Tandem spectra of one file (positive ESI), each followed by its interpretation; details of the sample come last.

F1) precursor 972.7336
# LARGE [>33%]
630.6194 [C42H80NO2+],264.2668 [C18H34N+],631.6186
# MEDIUM [8-33%]
612.6121,632.6321 [C42H82NO2+],633.6401,954.7174 [C54H100NO12+],955.7273 [C54H101NO12+•],614.6203 [C42H80NO+],391.3162
C54H102NO13+; most likely C54H101NO13 as [M+H]+. No structure assigned. Likely class: Sphingolipids. It comes off at 552 s.

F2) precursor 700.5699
# LARGE [>33%]
184.0719,264.2673 [C18H34N+]
# MEDIUM [8-33%]
521.5062 [C38H65+],252.2682 [C17H34N+],364.2623 [C25H34NO+]
# SMALL [<8%]
337.2654,339.2845,279.2646,391.2570,698.5370
Lipid: HexCer 18:1;O2/16:0 (C40H77NO8, [M+H]+). Double-bond positions are not determined. It comes off at 654 s.

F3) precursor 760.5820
# LARGE [>33%]
184.0724 [C5H15NO4P+]
# MEDIUM [8-33%]
760.5731,758.5424,647.4556,757.5605,294.2342,352.9024,194.1258,295.1214,323.2919
Level 3: PC 34:1 | C42H82NO8P | [M+H]+. It comes off at 665 s.

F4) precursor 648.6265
# LARGE [>33%]
264.2680 [C18H34N+]
# MEDIUM [8-33%]
282.2788 [C18H36NO+],264.1209,262.1051,252.2668 [C17H34N+],265.2686,630.6209 [C42H80NO2+],190.1264,282.1292,263.1055
Lipid: Cer 18:1;O2/24:1 (C42H81NO3, [M+H]+). It comes off at 680 s.

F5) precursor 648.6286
# LARGE [>33%]
264.2675 [C18H34N+]
# MEDIUM [8-33%]
265.2706,252.2673 [C17H34N+],280.1224,282.2790 [C18H36NO+],262.1062,264.1227,283.2825
# SMALL [<8%]
253.2725,630.6158 [C42H80NO2+]
Cer 18:1;O2/24:1, C42H81NO3, [M+H]+; ceramide by its class-specific fragments. It comes off at 681 s.

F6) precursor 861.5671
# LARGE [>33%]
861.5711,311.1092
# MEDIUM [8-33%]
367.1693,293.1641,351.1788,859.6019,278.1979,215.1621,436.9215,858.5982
Unknown. It comes off at 694 s.

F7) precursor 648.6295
# LARGE [>33%]
264.2689 [C18H34N+]
# MEDIUM [8-33%]
262.2547 [C18H32N+],282.2797 [C18H36NO+],265.2721,252.2681 [C17H34N+]
# SMALL [<8%]
263.2574,253.2704,266.2774,631.6222,280.2617
Cer 18:1;O2/24:1, C42H81NO3, [M+H]+; ceramide by its class-specific fragments. It comes off at 750 s.

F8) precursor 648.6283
# LARGE [>33%]
264.2674 [C18H34N+]
# MEDIUM [8-33%]
265.2712,282.2789 [C18H36NO+],262.2541 [C18H32N+],630.6075
# SMALL [<8%]
280.2611,263.2537,316.7732,283.2820,198.8684
ceramide; Cer 18:1;O2/24:1; C42H81NO3; [M+H]+. It comes off at 781 s.

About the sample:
Organism or sample type: Homo sapiens
Instrument: maXis
Run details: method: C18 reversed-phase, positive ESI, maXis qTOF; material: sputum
Title: Cross Sectional CF Sputum Samples
Tags: cystic fibrosis, sputum
